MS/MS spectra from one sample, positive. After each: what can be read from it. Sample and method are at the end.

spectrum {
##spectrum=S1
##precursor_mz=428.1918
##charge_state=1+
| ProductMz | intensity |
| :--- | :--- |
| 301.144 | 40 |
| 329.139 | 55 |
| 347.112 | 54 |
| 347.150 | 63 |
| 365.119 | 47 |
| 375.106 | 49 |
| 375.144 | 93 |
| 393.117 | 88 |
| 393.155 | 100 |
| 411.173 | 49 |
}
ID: C20H30NO9+; most likely C20H26O9 as [M+NH4]+. No structure assigned. Estimated probability 0.97. Retention 4.4 min.
Annotated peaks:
- 301.144: C18H21O4+
- 329.139: C19H21O5+ loss of CH9NO4
- 347.112: C18H19O7+ loss of C2H11NO2
- 347.150: C19H23O6+ loss of CH7NO3
- 375.144: C20H23O7+ loss of 2 H2O + NH3
- 393.155: C20H25O8+ loss of H2O + NH3

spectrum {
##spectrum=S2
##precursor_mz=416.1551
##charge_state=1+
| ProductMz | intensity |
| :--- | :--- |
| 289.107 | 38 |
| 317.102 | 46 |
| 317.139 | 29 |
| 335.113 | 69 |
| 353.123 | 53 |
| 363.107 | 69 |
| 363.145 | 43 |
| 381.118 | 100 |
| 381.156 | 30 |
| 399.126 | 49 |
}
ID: C18H26NO10+; most likely C18H22O10 as [M+NH4]+. No structure assigned. Estimated probability 0.98. Retention 3.5 min.
Annotated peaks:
- 289.107: C16H17O5+
- 317.102: C17H17O6+ loss of CH9NO4
- 335.113: C17H19O7+ loss of CH7NO3
- 353.123: C17H21O8+ loss of CH5NO2
- 363.107: C18H19O8+ loss of 2 H2O + NH3
- 381.118: C18H21O9+ loss of H2O + NH3

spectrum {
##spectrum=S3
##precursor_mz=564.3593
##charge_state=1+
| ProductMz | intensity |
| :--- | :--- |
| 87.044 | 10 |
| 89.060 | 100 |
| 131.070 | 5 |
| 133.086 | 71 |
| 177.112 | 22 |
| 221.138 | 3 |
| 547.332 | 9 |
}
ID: Level 2: dodecaethylene glycol | C24H50O13 | [M+NH4]+ | C(COCCOCCOCCOCCOCCOCCOCCOCCO)OCCOCCOCCO. Class: Organooxygen compounds. Retention 4.5 min.
Annotated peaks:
- 87.044: C4H7O2+
- 89.060: C4H9O2+ (piece *CCOCCO)
- 131.070: C6H11O3+
- 133.086: C6H13O3+ (piece *CCOCCOCCO)
- 177.112: C8H17O4+ (piece *CCOCCOCCOCCO)
- 221.138: C10H21O5+ (piece *CCOCCOCCOCCOCCO)
- 547.332: C24H51O13+ loss of NH3

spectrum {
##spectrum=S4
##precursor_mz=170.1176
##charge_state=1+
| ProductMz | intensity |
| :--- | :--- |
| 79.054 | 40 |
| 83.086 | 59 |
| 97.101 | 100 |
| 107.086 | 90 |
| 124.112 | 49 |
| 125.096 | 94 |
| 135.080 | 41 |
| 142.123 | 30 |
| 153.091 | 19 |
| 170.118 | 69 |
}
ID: Ion formula C9H16NO2+; adduct and structure open. Estimated probability 1.00. Retention 4.1 min.
Annotated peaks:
- 79.054: C6H7+ loss of C3H9NO2
- 83.086: C6H11+ loss of C3H5NO2
- 97.101: C7H13+ loss of C2H3NO2
- 107.086: C8H11+ loss of CH5NO2
- 124.112: C8H14N+ loss of CH2O2
- 125.096: C8H13O+ loss of CH3NO
- 135.080: C9H11O+ loss of H2O + NH3
- 142.123: C8H16NO+ loss of CO
- 153.091: C9H13O2+ loss of NH3
- 170.118: precursor

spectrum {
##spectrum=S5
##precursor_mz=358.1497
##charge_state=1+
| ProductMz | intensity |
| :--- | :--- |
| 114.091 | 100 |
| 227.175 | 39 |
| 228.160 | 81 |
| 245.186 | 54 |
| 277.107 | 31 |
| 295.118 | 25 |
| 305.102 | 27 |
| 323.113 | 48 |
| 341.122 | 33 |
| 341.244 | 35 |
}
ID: Ion formula C16H24NO8+; adduct and structure open. Estimated probability 1.00. Retention 3.4 min.
Annotated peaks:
- 228.160: C12H22NO3+
- 277.107: C15H17O5+ loss of CH7NO3
- 295.118: C15H19O6+ loss of CH5NO2
- 305.102: C16H17O6+ loss of 2 H2O + NH3
- 323.113: C16H19O7+ loss of H2O + NH3
- 341.122: C16H21O8+ loss of NH3

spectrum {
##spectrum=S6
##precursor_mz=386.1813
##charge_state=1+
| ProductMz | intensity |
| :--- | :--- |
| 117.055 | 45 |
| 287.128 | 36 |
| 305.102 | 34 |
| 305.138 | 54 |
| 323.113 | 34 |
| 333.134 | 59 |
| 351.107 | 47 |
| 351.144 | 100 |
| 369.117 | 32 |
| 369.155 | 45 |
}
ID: C18H28NO8+; most likely C18H24O8 as [M+NH4]+. No structure assigned. Estimated probability 0.97. Retention 4.2 min.
Annotated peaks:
- 117.055: C5H9O3+
- 287.128: C17H19O4+ loss of CH9NO4
- 305.102: C16H17O6+ loss of C2H11NO2
- 305.138: C17H21O5+ loss of CH7NO3
- 323.113: C16H19O7+ loss of C2H9NO
- 333.134: C18H21O6+ loss of 2 H2O + NH3
- 351.144: C18H23O7+ loss of H2O + NH3
- 369.155: C18H25O8+ loss of NH3

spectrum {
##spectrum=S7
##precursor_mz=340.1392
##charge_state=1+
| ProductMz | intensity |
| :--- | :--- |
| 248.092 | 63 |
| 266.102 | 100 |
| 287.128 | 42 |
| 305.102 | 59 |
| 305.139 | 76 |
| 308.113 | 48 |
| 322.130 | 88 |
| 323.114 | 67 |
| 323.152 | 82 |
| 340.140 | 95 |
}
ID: Ion formula C16H22NO7+; adduct and structure open. Estimated probability 1.00. Retention 4.3 min.
Annotated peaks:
- 248.092: C13H14NO4+ loss of C3H8O3
- 266.102: C13H16NO5+ loss of C3H6O2
- 305.102: C16H17O6+ loss of H2O + NH3
- 308.113: C15H18NO6+ loss of CH4O
- 322.130: C16H20NO6+ loss of H2O
- 323.114: C16H19O7+ loss of NH3
- 340.140: precursor

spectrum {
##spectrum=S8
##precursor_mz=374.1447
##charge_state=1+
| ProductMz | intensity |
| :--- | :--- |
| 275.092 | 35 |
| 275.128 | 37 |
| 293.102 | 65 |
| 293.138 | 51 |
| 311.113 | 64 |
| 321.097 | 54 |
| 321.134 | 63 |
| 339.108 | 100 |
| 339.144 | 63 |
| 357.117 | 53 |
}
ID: C16H24NO9+; most likely C16H20O9 as [M+NH4]+. No structure assigned. Estimated probability 0.98. Retention 3.9 min.
Annotated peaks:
- 275.092: C15H15O5+ loss of CH9NO4
- 293.102: C15H17O6+ loss of CH7NO3
- 311.113: C15H19O7+ loss of CH5NO2
- 321.097: C16H17O7+ loss of 2 H2O + NH3
- 339.108: C16H19O8+ loss of H2O + NH3
- 357.117: C16H21O9+ loss of NH3

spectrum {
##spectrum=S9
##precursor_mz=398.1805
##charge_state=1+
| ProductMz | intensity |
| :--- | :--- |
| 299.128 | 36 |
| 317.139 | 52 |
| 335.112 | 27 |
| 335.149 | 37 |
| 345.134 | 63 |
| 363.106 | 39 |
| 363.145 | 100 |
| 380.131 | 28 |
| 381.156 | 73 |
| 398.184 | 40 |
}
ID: C19H28NO8+; most likely C19H24O8 as [M+NH4]+. No structure assigned. Estimated probability 0.97. Retention 4.4 min.
Annotated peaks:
- 299.128: C18H19O4+ loss of CH9NO4
- 317.139: C18H21O5+ loss of CH7NO3
- 335.112: C17H19O7+ loss of C2H9NO
- 335.149: C18H23O6+ loss of CH5NO2
- 345.134: C19H21O6+ loss of 2 H2O + NH3
- 363.145: C19H23O7+ loss of H2O + NH3
- 381.156: C19H25O8+ loss of NH3
- 398.184: precursor

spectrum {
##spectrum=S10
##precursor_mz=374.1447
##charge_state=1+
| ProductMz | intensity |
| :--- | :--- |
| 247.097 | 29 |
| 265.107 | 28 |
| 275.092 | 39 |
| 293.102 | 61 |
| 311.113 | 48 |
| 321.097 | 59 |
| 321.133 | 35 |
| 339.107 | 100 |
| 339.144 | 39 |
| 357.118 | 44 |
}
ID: C16H24NO9+; most likely C16H20O9 as [M+NH4]+. No structure assigned. Estimated probability 0.99. Retention 3.3 min.
Annotated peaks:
- 247.097: C14H15O4+
- 265.107: C14H17O5+
- 275.092: C15H15O5+ loss of CH9NO4
- 293.102: C15H17O6+ loss of CH7NO3
- 311.113: C15H19O7+ loss of CH5NO2
- 321.097: C16H17O7+ loss of 2 H2O + NH3
- 339.107: C16H19O8+ loss of H2O + NH3
- 357.118: C16H21O9+ loss of NH3

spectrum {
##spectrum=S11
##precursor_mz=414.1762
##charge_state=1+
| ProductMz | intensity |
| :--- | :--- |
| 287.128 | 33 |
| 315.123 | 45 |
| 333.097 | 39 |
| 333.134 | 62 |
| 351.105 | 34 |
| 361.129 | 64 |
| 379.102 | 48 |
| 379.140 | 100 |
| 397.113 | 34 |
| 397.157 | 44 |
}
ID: C19H28NO9+; most likely C19H24O9 as [M+NH4]+. No structure assigned. Estimated probability 0.98. Retention 3.6 min.
Annotated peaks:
- 287.128: C17H19O4+
- 315.123: C18H19O5+ loss of CH9NO4
- 333.097: C17H17O7+ loss of C2H11NO2
- 333.134: C18H21O6+ loss of CH7NO3
- 361.129: C19H21O7+ loss of 2 H2O + NH3
- 379.140: C19H23O8+ loss of H2O + NH3

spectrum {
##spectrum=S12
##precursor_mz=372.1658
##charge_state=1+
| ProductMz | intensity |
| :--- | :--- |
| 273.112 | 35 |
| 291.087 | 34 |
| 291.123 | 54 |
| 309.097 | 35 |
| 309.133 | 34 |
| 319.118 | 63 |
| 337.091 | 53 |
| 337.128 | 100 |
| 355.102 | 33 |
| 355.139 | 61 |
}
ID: C17H26NO8+; most likely C17H22O8 as [M+NH4]+. No structure assigned. Estimated probability 0.97. Retention 3.5 min.
Annotated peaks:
- 273.112: C16H17O4+ loss of CH9NO4
- 291.087: C15H15O6+ loss of C2H11NO2
- 291.123: C16H19O5+ loss of CH7NO3
- 309.097: C15H17O7+ loss of C2H9NO
- 309.133: C16H21O6+ loss of CH5NO2
- 319.118: C17H19O6+ loss of 2 H2O + NH3
- 337.128: C17H21O7+ loss of H2O + NH3
- 355.139: C17H23O8+ loss of NH3

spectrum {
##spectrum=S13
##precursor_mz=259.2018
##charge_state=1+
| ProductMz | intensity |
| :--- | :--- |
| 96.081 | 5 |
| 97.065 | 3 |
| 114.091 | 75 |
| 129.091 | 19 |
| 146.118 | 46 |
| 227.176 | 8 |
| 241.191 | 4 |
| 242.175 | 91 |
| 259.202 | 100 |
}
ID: C13H27N2O3+; most likely C13H26N2O3 as [M+H]+. No structure assigned. Class: Fatty Acyls. Estimated probability 0.99. Retention 3.5 min.
Ranked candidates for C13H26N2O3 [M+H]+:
- methyl 6-(6-aminohexanoylamino)hexanoate, COC(=O)CCCCCNC(=O)CCCCCN (in silico) 0.21
- none of these 0.79
Annotated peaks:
- 96.081: C6H10N+
- 114.091: C6H12NO+
- 129.091: C7H13O2+
- 146.118: C7H16NO2+
- 227.176: C12H23N2O2+ loss of CH4O
- 241.191: C13H25N2O2+ loss of H2O
- 242.175: C13H24NO3+ loss of NH3
- 259.202: precursor

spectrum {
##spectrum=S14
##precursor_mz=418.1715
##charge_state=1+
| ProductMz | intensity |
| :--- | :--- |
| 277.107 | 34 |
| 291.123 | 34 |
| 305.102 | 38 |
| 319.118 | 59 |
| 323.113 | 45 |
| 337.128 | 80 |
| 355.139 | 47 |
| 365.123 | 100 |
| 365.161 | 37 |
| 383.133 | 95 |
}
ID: C18H28NO10+; most likely C18H24O10 as [M+NH4]+. No structure assigned. Estimated probability 0.95. Retention 4.3 min.
Annotated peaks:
- 277.107: C15H17O5+
- 291.123: C16H19O5+
- 305.102: C16H17O6+
- 319.118: C17H19O6+ loss of CH9NO4
- 323.113: C16H19O7+ loss of C2H9NO3
- 337.128: C17H21O7+ loss of CH7NO3
- 355.139: C17H23O8+ loss of CH5NO2
- 365.123: C18H21O8+ loss of 2 H2O + NH3
- 383.133: C18H23O9+ loss of H2O + NH3

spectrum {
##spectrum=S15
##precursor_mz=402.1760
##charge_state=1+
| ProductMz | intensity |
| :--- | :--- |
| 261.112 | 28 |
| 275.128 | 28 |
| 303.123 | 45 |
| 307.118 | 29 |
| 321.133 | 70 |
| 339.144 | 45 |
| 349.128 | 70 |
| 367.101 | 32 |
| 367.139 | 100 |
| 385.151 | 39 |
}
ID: C18H28NO9+; most likely C18H24O9 as [M+NH4]+. No structure assigned. Estimated probability 0.99. Retention 4.4 min.
Annotated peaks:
- 261.112: C15H17O4+
- 275.128: C16H19O4+
- 303.123: C17H19O5+ loss of CH9NO4
- 307.118: C16H19O6+ loss of C2H9NO3
- 321.133: C17H21O6+ loss of CH7NO3
- 339.144: C17H23O7+ loss of CH5NO2
- 349.128: C18H21O7+ loss of 2 H2O + NH3
- 367.139: C18H23O8+ loss of H2O + NH3

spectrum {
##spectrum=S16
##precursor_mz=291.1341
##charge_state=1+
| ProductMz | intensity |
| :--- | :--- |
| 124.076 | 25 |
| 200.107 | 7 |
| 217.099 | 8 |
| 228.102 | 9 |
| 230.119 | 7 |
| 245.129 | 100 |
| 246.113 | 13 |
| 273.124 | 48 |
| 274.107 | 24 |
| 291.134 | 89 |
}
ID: Ion formula C15H19N2O4+; adduct and structure open. Estimated probability 1.00. Retention 4.0 min.
Annotated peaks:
- 124.076: C7H10NO+
- 200.107: C13H14NO+ loss of C2H5NO3
- 228.102: C14H14NO2+ loss of CH5NO2
- 245.129: C14H17N2O2+ loss of CH2O2
- 246.113: C14H16NO3+ loss of CH3NO
- 273.124: C15H17N2O3+ loss of H2O
- 274.107: C15H16NO4+ loss of NH3
- 291.134: precursor

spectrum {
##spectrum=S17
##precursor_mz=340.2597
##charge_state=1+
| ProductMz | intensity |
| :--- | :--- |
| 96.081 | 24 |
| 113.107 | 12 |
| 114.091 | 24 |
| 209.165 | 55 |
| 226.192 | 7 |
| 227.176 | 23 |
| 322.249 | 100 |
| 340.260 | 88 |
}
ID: Ion formula C18H34N3O3+; adduct and structure open. Class: Lactams. Estimated probability 0.99. Retention 3.8 min.
Annotated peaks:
- 96.081: C6H10N+
- 113.107: C6H13N2+
- 114.091: C6H12NO+
- 209.165: C12H21N2O+
- 226.192: C12H24N3O+
- 227.176: C12H23N2O2+
- 322.249: C18H32N3O2+ loss of H2O
- 340.260: precursor

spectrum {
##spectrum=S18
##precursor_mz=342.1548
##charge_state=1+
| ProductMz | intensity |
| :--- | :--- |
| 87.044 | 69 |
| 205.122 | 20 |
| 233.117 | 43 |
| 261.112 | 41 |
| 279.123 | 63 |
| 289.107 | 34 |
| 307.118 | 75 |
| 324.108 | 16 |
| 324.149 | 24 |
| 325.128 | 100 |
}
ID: C16H24NO7+; most likely C16H20O7 as [M+NH4]+. No structure assigned. Estimated probability 0.95. Retention 4.0 min.
Annotated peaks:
- 87.044: C4H7O2+
- 205.122: C13H17O2+
- 233.117: C14H17O3+
- 261.112: C15H17O4+ loss of CH7NO3
- 279.123: C15H19O5+ loss of CH5NO2
- 289.107: C16H17O5+ loss of 2 H2O + NH3
- 307.118: C16H19O6+ loss of H2O + NH3
- 325.128: C16H21O7+ loss of NH3

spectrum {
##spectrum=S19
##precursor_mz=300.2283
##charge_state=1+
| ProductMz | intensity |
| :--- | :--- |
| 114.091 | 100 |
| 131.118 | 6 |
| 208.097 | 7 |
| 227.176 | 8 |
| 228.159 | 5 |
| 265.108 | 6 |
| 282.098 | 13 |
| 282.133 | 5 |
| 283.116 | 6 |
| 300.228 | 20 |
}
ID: C15H30N3O3+; most likely C15H29N3O3 as [M+H]+. No structure assigned. Class: Carboxylic acids and derivatives. Estimated probability 0.94. Retention 3.6 min.
Annotated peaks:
- 114.091: C6H12NO+
- 131.118: C6H15N2O+
- 227.176: C12H23N2O2+ loss of C3H7NO
- 228.159: C12H22NO3+ loss of C3H8N2
- 300.228: precursor

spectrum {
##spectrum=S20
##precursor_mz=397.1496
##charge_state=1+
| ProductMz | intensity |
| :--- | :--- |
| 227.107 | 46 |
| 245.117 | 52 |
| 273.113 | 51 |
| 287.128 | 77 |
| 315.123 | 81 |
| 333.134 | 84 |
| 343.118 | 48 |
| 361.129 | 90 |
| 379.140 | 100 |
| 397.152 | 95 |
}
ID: Ion formula C19H25O9+; adduct and structure open. Estimated probability 1.00. Retention 4.2 min.
Annotated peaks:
- 227.107: C15H15O2+
- 245.117: C15H17O3+
- 273.113: C16H17O4+
- 287.128: C17H19O4+
- 315.123: C18H19O5+ loss of CH6O4
- 333.134: C18H21O6+ loss of CH2O2 + H2O
- 343.118: C19H19O6+ loss of 3 H2O
- 361.129: C19H21O7+ loss of 2 H2O
- 379.140: C19H23O8+ loss of H2O
- 397.152: precursor

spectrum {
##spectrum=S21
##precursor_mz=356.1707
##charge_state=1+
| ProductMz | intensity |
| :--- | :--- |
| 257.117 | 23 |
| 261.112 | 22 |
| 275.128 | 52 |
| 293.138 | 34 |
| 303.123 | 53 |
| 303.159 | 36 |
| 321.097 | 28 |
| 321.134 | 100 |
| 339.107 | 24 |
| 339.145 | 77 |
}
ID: C17H26NO7+; most likely C17H22O7 as [M+NH4]+. No structure assigned. Estimated probability 0.98. Retention 4.5 min.
Annotated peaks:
- 257.117: C16H17O3+ loss of CH9NO4
- 261.112: C15H17O4+ loss of C2H9NO3
- 275.128: C16H19O4+ loss of CH7NO3
- 293.138: C16H21O5+ loss of CH5NO2
- 303.123: C17H19O5+ loss of 2 H2O + NH3
- 321.134: C17H21O6+ loss of H2O + NH3
- 339.145: C17H23O7+ loss of NH3

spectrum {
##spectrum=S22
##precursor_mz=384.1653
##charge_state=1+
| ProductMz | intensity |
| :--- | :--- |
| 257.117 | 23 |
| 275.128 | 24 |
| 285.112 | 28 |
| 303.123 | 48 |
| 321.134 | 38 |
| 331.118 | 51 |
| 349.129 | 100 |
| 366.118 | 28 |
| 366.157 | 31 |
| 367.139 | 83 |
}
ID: Ion formula C18H26NO8+; adduct and structure open. Estimated probability 1.00. Retention 3.9 min.
Annotated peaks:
- 257.117: C16H17O3+
- 275.128: C16H19O4+
- 285.112: C17H17O4+ loss of CH9NO4
- 303.123: C17H19O5+ loss of CH7NO3
- 321.134: C17H21O6+ loss of CH5NO2
- 331.118: C18H19O6+ loss of 2 H2O + NH3
- 349.129: C18H21O7+ loss of H2O + NH3
- 367.139: C18H23O8+ loss of NH3

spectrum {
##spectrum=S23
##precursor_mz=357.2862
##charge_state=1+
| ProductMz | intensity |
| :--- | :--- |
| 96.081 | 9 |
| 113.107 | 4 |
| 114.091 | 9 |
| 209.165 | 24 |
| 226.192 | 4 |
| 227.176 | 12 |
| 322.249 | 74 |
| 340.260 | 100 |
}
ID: Ion formula C18H37N4O3+; adduct and structure open. Estimated probability 0.93. Retention 3.8 min.
Ranked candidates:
- O=C1CCCCCNC(=O)CCCCCNC(=O)CCCCCN1 as [M+NH4]+ 0.22
- NCCCCCC(=O)NCCCCCC(=O)NCCCCCC(N)=O as [M+H]+ (in silico) 0.05
- none of these 0.73
Annotated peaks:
- 96.081: C6H10N+
- 114.091: C6H12NO+
- 209.165: C12H21N2O+
- 227.176: C12H23N2O2+
- 322.249: C18H32N3O2+ loss of H2O + NH3
- 340.260: C18H34N3O3+ loss of NH3

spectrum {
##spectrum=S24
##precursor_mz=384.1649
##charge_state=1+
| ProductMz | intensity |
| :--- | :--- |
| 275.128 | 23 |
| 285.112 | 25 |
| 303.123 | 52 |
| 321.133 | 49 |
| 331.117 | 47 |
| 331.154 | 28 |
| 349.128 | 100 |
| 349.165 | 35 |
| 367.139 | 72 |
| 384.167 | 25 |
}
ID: C18H26NO8+; most likely C18H22O8 as [M+NH4]+. No structure assigned. Estimated probability 0.98. Retention 4.6 min.
Annotated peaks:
- 275.128: C16H19O4+
- 285.112: C17H17O4+ loss of CH9NO4
- 303.123: C17H19O5+ loss of CH7NO3
- 321.133: C17H21O6+ loss of CH5NO2
- 331.117: C18H19O6+ loss of 2 H2O + NH3
- 349.128: C18H21O7+ loss of H2O + NH3
- 367.139: C18H23O8+ loss of NH3
- 384.167: precursor

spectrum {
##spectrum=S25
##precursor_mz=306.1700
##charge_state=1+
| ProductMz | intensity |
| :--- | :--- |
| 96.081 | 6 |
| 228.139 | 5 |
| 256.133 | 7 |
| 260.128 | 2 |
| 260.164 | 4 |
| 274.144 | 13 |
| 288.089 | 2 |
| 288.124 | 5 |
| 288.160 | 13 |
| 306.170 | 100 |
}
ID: C17H24NO4+; most likely C17H23NO4 as [M+H]+. No structure assigned. Estimated probability 0.87. Retention 3.8 min.
Annotated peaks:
- 96.081: C6H10N+
- 228.139: C15H18NO+ loss of C2H6O3
- 256.133: C16H18NO2+ loss of CH6O2
- 260.128: C15H18NO3+ loss of C2H6O
- 260.164: C16H22NO2+ loss of CH2O2
- 274.144: C16H20NO3+ loss of CH4O
- 288.160: C17H22NO3+ loss of H2O
- 306.170: precursor

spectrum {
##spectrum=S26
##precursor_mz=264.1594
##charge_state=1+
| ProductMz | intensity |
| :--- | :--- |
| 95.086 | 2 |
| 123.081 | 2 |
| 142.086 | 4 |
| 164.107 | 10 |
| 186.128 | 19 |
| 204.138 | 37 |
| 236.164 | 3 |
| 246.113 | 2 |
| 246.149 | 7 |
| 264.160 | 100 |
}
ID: Ion formula C15H22NO3+; adduct and structure open. Estimated probability 1.00. Retention 4.4 min.
Annotated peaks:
- 95.086: C7H11+
- 123.081: C8H11O+
- 142.086: C7H12NO2+
- 164.107: C10H14NO+
- 186.128: C13H16N+ loss of C2H6O3
- 204.138: C13H18NO+ loss of C2H4O2
- 236.164: C14H22NO2+ loss of CO
- 246.149: C15H20NO2+ loss of H2O
- 264.160: precursor

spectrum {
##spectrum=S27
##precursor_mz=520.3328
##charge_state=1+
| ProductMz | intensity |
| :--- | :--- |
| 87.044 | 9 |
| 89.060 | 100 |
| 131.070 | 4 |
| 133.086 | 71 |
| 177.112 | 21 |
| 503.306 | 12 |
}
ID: [M+NH4]+ of undecaethylene glycol (C22H46O12); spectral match. OCCOCCOCCOCCOCCOCCOCCOCCOCCOCCOCCO. Class: Organic oxygen compounds > Organooxygen compounds. Retention 4.3 min.
Annotated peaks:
- 87.044: C4H7O2+
- 89.060: C4H9O2+ (piece *CCOCCO)
- 131.070: C6H11O3+
- 133.086: C6H13O3+ (piece *CCOCCOCCO)
- 177.112: C8H17O4+ (piece *CCOCCOCCOCCO)
- 503.306: C22H47O12+ loss of NH3

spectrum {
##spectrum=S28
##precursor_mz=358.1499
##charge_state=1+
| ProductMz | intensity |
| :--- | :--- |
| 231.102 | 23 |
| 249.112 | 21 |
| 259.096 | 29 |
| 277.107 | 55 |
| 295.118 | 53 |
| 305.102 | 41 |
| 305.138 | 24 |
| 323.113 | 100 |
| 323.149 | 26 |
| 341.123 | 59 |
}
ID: Ion formula C16H24NO8+; adduct and structure open. Estimated probability 1.00. Retention 3.8 min.
Annotated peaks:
- 231.102: C14H15O3+
- 249.112: C14H17O4+
- 259.096: C15H15O4+ loss of CH9NO4
- 277.107: C15H17O5+ loss of CH7NO3
- 295.118: C15H19O6+ loss of CH5NO2
- 305.102: C16H17O6+ loss of 2 H2O + NH3
- 323.113: C16H19O7+ loss of H2O + NH3
- 341.123: C16H21O8+ loss of NH3

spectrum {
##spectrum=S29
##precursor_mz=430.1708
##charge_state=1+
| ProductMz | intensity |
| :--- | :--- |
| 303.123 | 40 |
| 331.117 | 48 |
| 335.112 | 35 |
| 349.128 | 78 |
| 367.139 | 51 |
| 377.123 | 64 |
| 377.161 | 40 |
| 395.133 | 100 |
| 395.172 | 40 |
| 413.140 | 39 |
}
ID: C19H28NO10+; most likely C19H24O10 as [M+NH4]+. No structure assigned. Estimated probability 0.96. Retention 4.5 min.
Annotated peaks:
- 303.123: C17H19O5+
- 331.117: C18H19O6+ loss of CH9NO4
- 335.112: C17H19O7+ loss of C2H9NO3
- 349.128: C18H21O7+ loss of CH7NO3
- 367.139: C18H23O8+ loss of CH5NO2
- 377.123: C19H21O8+ loss of 2 H2O + NH3
- 395.133: C19H23O9+ loss of H2O + NH3

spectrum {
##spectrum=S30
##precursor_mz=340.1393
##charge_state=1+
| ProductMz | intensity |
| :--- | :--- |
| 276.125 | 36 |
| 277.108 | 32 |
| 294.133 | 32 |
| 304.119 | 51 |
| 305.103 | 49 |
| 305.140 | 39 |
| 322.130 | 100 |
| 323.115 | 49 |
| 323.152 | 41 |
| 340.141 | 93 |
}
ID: Ion formula C16H22NO7+; adduct and structure open. Estimated probability 1.00. Retention 3.7 min.
Annotated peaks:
- 277.108: C15H17O5+ loss of CH5NO2
- 294.133: C15H20NO5+ loss of CH2O2
- 305.103: C16H17O6+ loss of H2O + NH3
- 322.130: C16H20NO6+ loss of H2O
- 340.141: precursor

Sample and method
Source given for the study: environmental samples
Instrument: Q Exactive
Extract: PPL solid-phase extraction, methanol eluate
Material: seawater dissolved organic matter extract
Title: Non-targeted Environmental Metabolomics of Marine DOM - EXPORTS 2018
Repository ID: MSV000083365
